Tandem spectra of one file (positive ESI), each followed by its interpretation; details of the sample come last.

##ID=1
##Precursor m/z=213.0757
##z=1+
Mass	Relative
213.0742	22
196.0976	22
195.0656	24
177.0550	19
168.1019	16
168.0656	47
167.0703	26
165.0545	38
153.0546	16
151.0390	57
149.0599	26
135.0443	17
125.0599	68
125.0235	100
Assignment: Ion C10H13O5+; neutral C10H12O5, RDBE 5; structure open. RT = 1.0 min.
Peaks: 125.0235 C6H5O3+ loss of C4H8O2 | 125.0599 C7H9O2+ loss of C3H4O3 | 135.0443 C8H7O2+ loss of C2H6O3 | 149.0599 C9H9O2+ loss of CH2O2 + H2O | 151.0390 C8H7O3+ loss of C2H6O2 | 153.0546 C8H9O3+ loss of C2H4O2 | 165.0545 C9H9O3+ loss of CH4O2 | 167.0703 C9H11O3+ loss of CH2O2 | 177.0550 C10H9O3+ loss of 2 H2O | 195.0656 C10H11O4+ loss of H2O | 213.0742 C10H13O5+ precursor

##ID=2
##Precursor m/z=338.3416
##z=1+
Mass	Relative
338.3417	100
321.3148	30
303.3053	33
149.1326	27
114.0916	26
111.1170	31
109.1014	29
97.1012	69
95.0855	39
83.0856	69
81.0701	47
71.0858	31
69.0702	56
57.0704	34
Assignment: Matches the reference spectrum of FA 22:1 amide: C22H43NO, ion [M+H]+. (fatty acid amide). RT = 7.6 min.
Peaks: 57.0704 C4H9+ | 69.0702 C5H9+ | 71.0858 C5H11+ | 81.0701 C6H9+ | 83.0856 C6H11+ | 95.0855 C7H11+ | 97.1012 C7H13+ | 109.1014 C8H13+ | 111.1170 C8H15+ | 114.0916 C6H12NO+ | 149.1326 C11H17+ | 303.3053 C22H39+ loss of H2O + NH3 | 321.3148 C22H41O+ loss of NH3 | 338.3417 C22H44NO+ precursor

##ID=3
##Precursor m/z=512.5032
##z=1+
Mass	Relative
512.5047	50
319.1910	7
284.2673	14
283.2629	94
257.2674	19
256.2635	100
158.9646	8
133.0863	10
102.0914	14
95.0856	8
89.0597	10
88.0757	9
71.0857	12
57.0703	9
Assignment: Composition C32H66NO3+; not identified further. Estimated probability 0.99. RT = 6.9 min.
Peaks: 57.0703 C4H9+ | 71.0857 C5H11+ | 88.0757 C4H10NO+ | 95.0856 C7H11+ | 102.0914 C5H12NO+ | 256.2635 C16H34NO+ | 283.2629 C18H35O2+ | 512.5047 C32H66NO3+ precursor
Structure candidates for C32H65NO3 [M+H]+, most likely first: 0.11 2-[dodecyl(2-hydroxyethyl)amino]ethyl hexadecanoate, CCCCCCCCCCCCCCCC(=O)OCCN(CCO)CCCCCCCCCCCC | 0.89 not listed

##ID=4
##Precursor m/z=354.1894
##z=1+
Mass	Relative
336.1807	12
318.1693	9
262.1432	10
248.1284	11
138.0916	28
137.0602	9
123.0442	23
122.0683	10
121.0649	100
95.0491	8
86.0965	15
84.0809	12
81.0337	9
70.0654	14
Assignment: Ion C18H28NO6+, likely [M+H]+ of C18H27NO6; structure open. Likely class: Phenols. Estimated probability 0.92. RT = 2.3 min.
Peaks: 70.0654 C4H8N+ | 81.0337 C5H5O+ | 84.0809 C5H10N+ | 86.0965 C5H12N+ | 95.0491 C6H7O+ | 121.0649 C8H9O+ | 123.0442 C7H7O2+ | 137.0602 C8H9O2+ | 138.0916 C8H12NO+ | 248.1284 C14H18NO3+ | 262.1432 C15H20NO3+ loss of C3H8O3 | 318.1693 C18H24NO4+ loss of 2 H2O | 336.1807 C18H26NO5+ loss of H2O

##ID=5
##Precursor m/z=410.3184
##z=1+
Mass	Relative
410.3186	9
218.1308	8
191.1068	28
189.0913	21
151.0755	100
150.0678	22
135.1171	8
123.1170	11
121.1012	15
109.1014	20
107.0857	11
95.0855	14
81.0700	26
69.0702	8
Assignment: Precursor ion composition C28H42O2+; no structure assigned. RT = 7.6 min.
Peaks: 69.0702 C5H9+ | 81.0700 C6H9+ | 95.0855 C7H11+ | 107.0857 C8H11+ | 109.1014 C8H13+ | 121.1012 C9H13+ | 123.1170 C9H15+ | 135.1171 C10H15+ | 150.0678 C9H10O2+• | 151.0755 C9H11O2+ | 189.0913 C12H13O2+ | 191.1068 C12H15O2+ | 410.3186 C28H42O2+ precursor

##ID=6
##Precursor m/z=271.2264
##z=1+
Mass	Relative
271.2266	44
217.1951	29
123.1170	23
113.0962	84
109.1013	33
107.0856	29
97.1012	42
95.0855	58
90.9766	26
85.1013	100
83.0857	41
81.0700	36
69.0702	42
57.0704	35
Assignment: Level 3: related to the [M+H-H2O]+ ion of 9,10-Dihydroxystearic acid, CCCCCCCCC(O)C(O)CCCCCCCC(=O)O, with -C2H4 (-28.0313 Da). That gives C16H31O3+. Treat the relationship as a lead only. RT = 5.5 min.
Peaks: 57.0704 C4H9+ | 69.0702 C5H9+ | 81.0700 C6H9+ | 83.0857 C6H11+ | 85.1013 C6H13+ | 95.0855 C7H11+ | 97.1012 C7H13+ | 109.1013 C8H13+ | 113.0962 C7H13O+ | 123.1170 C9H15+ | 217.1951 C16H25+ loss of 3 H2O | 271.2266 C16H31O3+ precursor

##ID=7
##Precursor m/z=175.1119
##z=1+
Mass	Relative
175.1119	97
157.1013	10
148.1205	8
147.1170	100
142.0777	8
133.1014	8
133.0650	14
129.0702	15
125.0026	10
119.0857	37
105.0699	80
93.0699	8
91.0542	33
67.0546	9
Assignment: Composition C12H15O+; not identified further. Estimated probability 1.00. RT = 4.6 min.
Peaks: 67.0546 C5H7+ | 91.0542 C7H7+ loss of C5H8O | 93.0699 C7H9+ loss of C5H6O | 105.0699 C8H9+ loss of C4H6O | 119.0857 C9H11+ loss of C3H4O | 129.0702 C10H9+ loss of C2H6O | 133.0650 C9H9O+ loss of C3H6 | 133.1014 C10H13+ loss of C2H2O | 147.1170 C11H15+ loss of CO | 157.1013 C12H13+ loss of H2O | 175.1119 C12H15O+ precursor

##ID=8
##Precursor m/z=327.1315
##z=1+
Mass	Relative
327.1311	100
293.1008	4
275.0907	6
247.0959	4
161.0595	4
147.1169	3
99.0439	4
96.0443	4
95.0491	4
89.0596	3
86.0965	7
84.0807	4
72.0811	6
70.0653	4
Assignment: Ion C16H20N2NaO4+, likely [M+Na]+ of C16H20N2O4; structure open. Likely class: Indoles and derivatives. This ion alone may not settle the call. Estimated probability 0.93. RT = 2.6 min.
Peaks: 70.0653 C4H8N+ | 72.0811 C4H10N+ | 84.0807 C5H10N+ | 86.0965 C5H12N+ | 95.0491 C6H7O+ | 96.0443 C5H6NO+ | 99.0439 C5H7O2+ | 147.1169 C11H15+ | 161.0595 C10H9O2+ | 247.0959 C14H15O4+ loss of C2H5N2Na | 327.1311 C16H20N2NaO4+ precursor

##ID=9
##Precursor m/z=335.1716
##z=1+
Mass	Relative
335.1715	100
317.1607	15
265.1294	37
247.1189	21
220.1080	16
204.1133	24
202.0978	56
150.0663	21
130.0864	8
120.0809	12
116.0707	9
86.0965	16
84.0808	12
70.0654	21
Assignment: Ion C16H23N4O4+; neutral C16H22N4O4, RDBE 8; structure open. RT = 2.2 min.
Peaks: 70.0654 C4H8N+ | 84.0808 C5H10N+ | 86.0965 C5H12N+ | 116.0707 C5H10NO2+ | 120.0809 C8H10N+ | 130.0864 C6H12NO2+ | 150.0663 C7H8N3O+ | 202.0978 C11H12N3O+ | 204.1133 C11H14N3O+ | 220.1080 C11H14N3O2+ | 247.1189 C12H15N4O2+ loss of C4H8O2 | 265.1294 C12H17N4O3+ loss of C4H6O | 317.1607 C16H21N4O3+ loss of H2O | 335.1715 C16H23N4O4+ precursor

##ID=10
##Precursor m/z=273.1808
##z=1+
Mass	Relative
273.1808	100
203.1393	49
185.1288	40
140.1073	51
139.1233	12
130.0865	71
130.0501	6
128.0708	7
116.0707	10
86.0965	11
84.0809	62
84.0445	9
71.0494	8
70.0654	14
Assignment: Ion C13H25N2O4+, likely [M+H]+ of C13H24N2O4; structure open. Likely class: Carboxylic acids and derivatives. Estimated probability 0.98. RT = 0.4 min.
Peaks: 70.0654 C4H8N+ | 71.0494 C4H7O+ | 84.0445 C4H6NO+ | 84.0809 C5H10N+ | 86.0965 C5H12N+ | 116.0707 C5H10NO2+ | 128.0708 C6H10NO2+ | 130.0501 C5H8NO3+ | 130.0865 C6H12NO2+ | 139.1233 C8H15N2+ | 140.1073 C8H14NO+ | 185.1288 C9H17N2O2+ loss of C4H8O2 | 203.1393 C9H19N2O3+ loss of C4H6O | 273.1808 C13H25N2O4+ precursor
Structure candidates for C13H24N2O4 [M+H]+, most likely first: 0.10 CCCC(=O)NC(CCCCNC(=O)CC)C(=O)O (in silico) | 0.05 CCCC(=O)NCCCCC(NC(=O)CC)C(=O)O (in silico) | 0.85 not listed

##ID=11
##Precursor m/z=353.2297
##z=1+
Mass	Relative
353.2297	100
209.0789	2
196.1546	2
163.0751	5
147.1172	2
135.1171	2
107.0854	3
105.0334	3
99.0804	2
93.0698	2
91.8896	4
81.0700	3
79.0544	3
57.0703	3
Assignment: Ion C18H34NaO5+, likely [M+Na]+ of C18H34O5; structure open. This ion alone may not settle the call. Estimated probability 0.90. RT = 4.5 min.
Peaks: 57.0703 C4H9+ | 79.0544 C6H7+ | 81.0700 C6H9+ | 93.0698 C7H9+ | 99.0804 C6H11O+ | 105.0334 C7H5O+ | 107.0854 C8H11+ | 135.1171 C10H15+ | 147.1172 C11H15+ | 163.0751 C10H11O2+ | 209.0789 C9H14NaO4+ | 353.2297 C18H34NaO5+ precursor

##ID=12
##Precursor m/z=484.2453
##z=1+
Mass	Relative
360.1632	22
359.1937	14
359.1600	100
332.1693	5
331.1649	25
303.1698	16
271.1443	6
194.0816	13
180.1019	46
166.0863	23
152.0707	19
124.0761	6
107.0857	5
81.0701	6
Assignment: Ion C26H34N3O6+, likely [M+H]+ of C26H33N3O6; structure open. Likely class: Tetrapyrroles and derivatives. Estimated probability 0.91. RT = 3.7 min.
Peaks: 81.0701 C6H9+ | 107.0857 C8H11+ | 124.0761 C7H10NO+ | 152.0707 C8H10NO2+ | 166.0863 C9H12NO2+ | 180.1019 C10H14NO2+ | 194.0816 C10H12NO3+ | 271.1443 C16H19N2O2+ | 303.1698 C17H23N2O3+ | 331.1649 C18H23N2O4+ | 359.1600 C19H23N2O5+

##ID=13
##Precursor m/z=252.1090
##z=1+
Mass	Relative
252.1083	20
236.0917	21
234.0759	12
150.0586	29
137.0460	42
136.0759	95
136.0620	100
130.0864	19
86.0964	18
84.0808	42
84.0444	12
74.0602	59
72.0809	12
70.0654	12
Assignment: Best ion formula, uncertain: C10H14N5O3+. Estimated probability 0.86. RT = 0.4 min.
Peaks: 70.0654 C4H8N+ | 72.0809 C4H10N+ | 74.0602 C3H8NO+ | 84.0444 C4H6NO+ | 84.0808 C5H10N+ | 130.0864 C6H12NO2+ | 136.0620 C5H6N5+ | 136.0759 C8H10NO+ | 137.0460 C5H5N4O+ | 252.1083 C10H14N5O3+ precursor
Structure candidates for C10H13N5O3 [M+H]+, most likely first: 0.26 cordycepin, Nc1ncnc2c1ncn2C1OC(CO)CC1O | 0.05 5-(6-aminopurin-9-yl)-4-(hydroxymethyl)oxolan-3-ol, Nc1ncnc2c1ncn2C1OCC(O)C1CO | 0.05 Oxetanocin A, Nc1ncnc2c1ncn2C1OC(CO)C1CO | 0.05 Nc1ncnc2c1ncn2C1OCC(CO)C1O | 0.04 5'-deoxyadenosine, CC1OC(n2cnc3c(N)ncnc32)C(O)C1O | 0.55 not listed

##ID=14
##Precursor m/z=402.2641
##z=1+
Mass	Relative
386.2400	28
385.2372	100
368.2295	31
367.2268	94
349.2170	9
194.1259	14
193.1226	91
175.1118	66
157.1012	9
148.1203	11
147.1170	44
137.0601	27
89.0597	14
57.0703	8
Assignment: Composition C24H36NO4+; not identified further. Estimated probability 1.00. RT = 5.8 min.
Peaks: 57.0703 C4H9+ | 137.0601 C8H9O2+ | 147.1170 C11H15+ | 157.1012 C12H13+ | 175.1118 C12H15O+ | 193.1226 C12H17O2+ | 349.2170 C24H29O2+ loss of 2 H2O + NH3 | 367.2268 C24H31O3+ loss of H2O + NH3 | 385.2372 C24H33O4+ loss of NH3

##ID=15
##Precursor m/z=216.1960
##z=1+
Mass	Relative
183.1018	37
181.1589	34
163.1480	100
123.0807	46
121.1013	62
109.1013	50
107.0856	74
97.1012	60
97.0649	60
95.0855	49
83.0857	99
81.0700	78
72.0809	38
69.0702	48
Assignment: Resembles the [M+H]+ spectrum of 12-Hydroxy lauric acid (O=C(O)CCCCCCCCCCCO, m/z 217.1798); the precursor differs by +HN -O. Likely C12H25NO2, observed as [M+H]+. The scaffold is a hypothesis. RT = 3.6 min.
Peaks: 69.0702 C5H9+ | 72.0809 C4H10N+ | 81.0700 C6H9+ | 83.0857 C6H11+ | 95.0855 C7H11+ | 97.0649 C6H9O+ | 97.1012 C7H13+ | 107.0856 C8H11+ | 109.1013 C8H13+ | 121.1013 C9H13+ loss of C3H13NO2 | 163.1480 C12H19+ loss of 2 H2O + NH3 | 181.1589 C12H21O+ loss of H2O + NH3

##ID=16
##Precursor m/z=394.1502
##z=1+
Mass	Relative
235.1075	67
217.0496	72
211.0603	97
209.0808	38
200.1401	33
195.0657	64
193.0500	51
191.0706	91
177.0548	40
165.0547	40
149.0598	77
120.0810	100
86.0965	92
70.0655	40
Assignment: Composition C19H24NO8+; not identified further. Estimated probability 0.93. RT = 2.7 min.
Peaks: 149.0598 C9H9O2+ | 165.0547 C9H9O3+ | 177.0548 C10H9O3+ | 191.0706 C11H11O3+ | 193.0500 C10H9O4+ | 195.0657 C10H11O4+ | 209.0808 C11H13O4+ | 211.0603 C10H11O5+ | 217.0496 C12H9O4+

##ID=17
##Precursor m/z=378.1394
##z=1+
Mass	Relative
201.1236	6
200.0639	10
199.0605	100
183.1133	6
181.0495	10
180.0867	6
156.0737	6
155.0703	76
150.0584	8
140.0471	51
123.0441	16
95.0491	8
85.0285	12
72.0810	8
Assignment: Composition C15H24NO10+; not identified further. Likely class: Tannins. Estimated probability 1.00. RT = 1.0 min.
Peaks: 85.0285 C4H5O2+ | 95.0491 C6H7O+ | 123.0441 C7H7O2+ | 140.0471 C7H8O3+• | 155.0703 C8H11O3+ | 180.0867 C6H14NO5+ | 181.0495 C9H9O4+ | 199.0605 C9H11O5+

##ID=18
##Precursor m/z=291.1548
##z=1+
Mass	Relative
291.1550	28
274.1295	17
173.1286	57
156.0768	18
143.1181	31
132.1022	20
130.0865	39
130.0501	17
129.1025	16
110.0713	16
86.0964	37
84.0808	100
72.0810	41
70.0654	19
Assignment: Ion C12H23N2O6+, likely [M+H]+ of C12H22N2O6; structure open. Likely class: Carboxylic acids and derivatives. Estimated probability 0.91. RT = 0.4 min.
Peaks: 70.0654 C4H8N+ | 72.0810 C4H10N+ | 84.0808 C5H10N+ | 86.0964 C5H12N+ | 129.1025 C6H13N2O+ | 130.0501 C5H8NO3+ | 130.0865 C6H12NO2+ | 132.1022 C6H14NO2+ | 143.1181 C7H15N2O+ | 173.1286 C8H17N2O2+ | 274.1295 C12H20NO6+ loss of NH3 | 291.1550 C12H23N2O6+ precursor
Structure candidates for C12H22N2O6 [M+H]+, most likely first: 0.17 CC(O)(CC(=O)O)CC(=O)NC(CCCCN)C(=O)O | 0.06 CC(O)(CC(=O)O)CC(=O)NCCCCC(N)C(=O)O (in silico) | 0.77 not listed

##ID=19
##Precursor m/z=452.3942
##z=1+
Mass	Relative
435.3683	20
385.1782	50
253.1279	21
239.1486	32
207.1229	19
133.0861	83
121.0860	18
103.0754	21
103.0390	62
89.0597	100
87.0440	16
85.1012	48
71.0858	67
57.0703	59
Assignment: Ion C24H54NO6+, likely [M+NH4]+ of C24H50O6; structure open. Estimated probability 0.92. RT = 6.2 min.
Peaks: 57.0703 C4H9+ | 71.0858 C5H11+ | 85.1012 C6H13+ | 87.0440 C4H7O2+ | 103.0390 C4H7O3+ | 103.0754 C5H11O2+ | 121.0860 C5H13O3+ | 207.1229 C9H19O5+ | 239.1486 C10H23O6+ | 435.3683 C24H51O6+ loss of NH3
Structure candidates for C24H50O6 [M+NH4]+, most likely first: 0.49 CCCCCCCCCCCCCCOCCOCCOCCOCCOCCO | 0.51 not listed

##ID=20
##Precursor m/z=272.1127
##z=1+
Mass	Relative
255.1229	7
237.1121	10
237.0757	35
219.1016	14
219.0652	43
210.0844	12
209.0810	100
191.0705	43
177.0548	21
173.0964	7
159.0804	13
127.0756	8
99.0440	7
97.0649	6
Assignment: Ion C12H18NO6+, likely [M+NH4]+ of C12H14O6; structure open. Estimated probability 0.96. RT = 2.7 min.
Peaks: 97.0649 C6H9O+ | 99.0440 C5H7O2+ | 127.0756 C7H11O2+ | 159.0804 C11H11O+ | 177.0548 C10H9O3+ loss of C2H9NO3 | 191.0705 C11H11O3+ loss of CH7NO3 | 209.0810 C11H13O4+ loss of CH5NO2 | 219.0652 C12H11O4+ loss of 2 H2O + NH3 | 237.0757 C12H13O5+ loss of H2O + NH3

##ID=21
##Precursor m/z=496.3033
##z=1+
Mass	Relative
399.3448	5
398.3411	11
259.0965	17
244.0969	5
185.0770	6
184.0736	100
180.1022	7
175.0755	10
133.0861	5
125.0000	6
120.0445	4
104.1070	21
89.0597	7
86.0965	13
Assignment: Lipid PC 15:0 (C23H46NO8P, [M+H]+); chains and positions are not fixed. Estimated probability 0.90. RT = 3.4 min.
Peaks: 86.0965 C5H12N+ | 89.0597 C4H9O2+ | 104.1070 C5H14NO+ | 120.0445 C7H6NO+ | 125.0000 C2H6O4P+ | 133.0861 C6H13O3+ | 175.0755 C11H11O2+ | 180.1022 C10H14NO2+ | 184.0736 C5H15NO4P+ | 244.0969 C14H14NO3+ | 259.0965 C15H15O4+

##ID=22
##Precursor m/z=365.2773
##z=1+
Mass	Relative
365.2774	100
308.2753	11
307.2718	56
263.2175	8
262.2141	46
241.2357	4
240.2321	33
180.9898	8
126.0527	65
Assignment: [M+Na]+ of C19H38N2O3: Lauramidopropyl betaine, CCCCCCCCCCCC(=O)NCCC[N+](C)(C)CC(=O)[O-], or an isomer much like it. Likely class: Carboxylic acids and derivatives. Estimated probability 0.92. RT = 4.2 min.
Peaks: 126.0527 C4H9NNaO2+ | 240.2321 C15H30NO+ | 262.2141 C15H29NNaO+ | 307.2718 C17H36N2NaO+ loss of C2H2O2 | 365.2774 C19H38N2NaO3+ precursor
Structure candidates for C19H38N2O3 [M+Na]+, most likely first: 0.92 Lauramidopropyl betaine, CCCCCCCCCCCC(=O)NCCC[N+](C)(C)CC(=O)[O-] | 0.08 not listed

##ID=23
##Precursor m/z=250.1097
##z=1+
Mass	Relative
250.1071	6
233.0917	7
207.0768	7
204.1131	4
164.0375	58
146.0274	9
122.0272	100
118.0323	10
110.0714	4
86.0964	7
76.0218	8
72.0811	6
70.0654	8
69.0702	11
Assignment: Ion C10H20NO4S+, likely [M+H]+ of C10H19NO4S; structure open. Likely class: Carboxylic acids and derivatives. Estimated probability 0.95. RT = 1.9 min.
Peaks: 69.0702 C5H9+ | 70.0654 C4H8N+ | 72.0811 C4H10N+ | 76.0218 C2H6NS+ | 86.0964 C5H12N+ | 118.0323 C4H8NOS+ | 122.0272 C3H8NO2S+ | 146.0274 C5H8NO2S+ | 164.0375 C5H10NO3S+ loss of C5H10O
Structure candidates for C10H19NO4S [M+H]+, most likely first: 0.17 N-acetylfelinine*, CC(=O)NC(CSC(C)(C)CCO)C(=O)O | 0.04 CC(=O)NC(CSCCC(C)(C)O)C(=O)O | 0.79 not listed

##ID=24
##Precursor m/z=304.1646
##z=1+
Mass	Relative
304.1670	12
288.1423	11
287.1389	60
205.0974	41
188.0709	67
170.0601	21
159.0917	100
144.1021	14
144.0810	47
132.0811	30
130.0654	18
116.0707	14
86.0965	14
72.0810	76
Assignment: [M+H]+ of C16H21N3O3. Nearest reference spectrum Val-trp, CC(C)C(N)C(=O)NC(Cc1c[nH]c2ccccc12)C(=O)O; the fit is partial, so an isomer is as likely. Belongs to Organic acids and derivatives > Carboxylic acids and derivatives. RT = 2.3 min.
Peaks: 72.0810 C4H10N+ | 86.0965 C5H12N+ | 116.0707 C5H10NO2+ | 130.0654 C9H8N+ | 132.0811 C9H10N+ | 144.0810 C10H10N+ | 144.1021 C7H14NO2+ | 159.0917 C10H11N2+ | 170.0601 C11H8NO+ | 188.0709 C11H10NO2+ | 205.0974 C11H13N2O2+ loss of C5H9NO | 287.1389 C16H19N2O3+ loss of NH3 | 304.1670 C16H22N3O3+ precursor

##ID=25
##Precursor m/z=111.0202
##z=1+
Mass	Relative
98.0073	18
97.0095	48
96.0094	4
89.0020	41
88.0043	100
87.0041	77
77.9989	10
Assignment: No confident match or formula. RT = 6.3 min

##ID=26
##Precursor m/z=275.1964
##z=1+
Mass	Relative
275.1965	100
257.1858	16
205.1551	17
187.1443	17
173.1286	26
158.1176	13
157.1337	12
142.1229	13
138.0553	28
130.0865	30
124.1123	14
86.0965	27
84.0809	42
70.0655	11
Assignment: Ion C13H27N2O4+, likely [M+H]+ of C13H26N2O4; structure open. Likely class: Carboxylic acids and derivatives. Estimated probability 0.94. RT = 0.5 min.
Peaks: 70.0655 C4H8N+ | 84.0809 C5H10N+ | 86.0965 C5H12N+ | 124.1123 C8H14N+ | 130.0865 C6H12NO2+ | 138.0553 C7H8NO2+ | 142.1229 C8H16NO+ | 157.1337 C8H17N2O+ | 158.1176 C8H16NO2+ | 173.1286 C8H17N2O2+ | 187.1443 C9H19N2O2+ loss of C4H8O2 | 205.1551 C9H21N2O3+ loss of C4H6O | 257.1858 C13H25N2O3+ loss of H2O | 275.1965 C13H27N2O4+ precursor
Structure candidates for C13H26N2O4 [M+H]+, most likely first: 0.13 CCCC(=O)NC(CCCCNCC(C)O)C(=O)O (in silico) | 0.87 not listed

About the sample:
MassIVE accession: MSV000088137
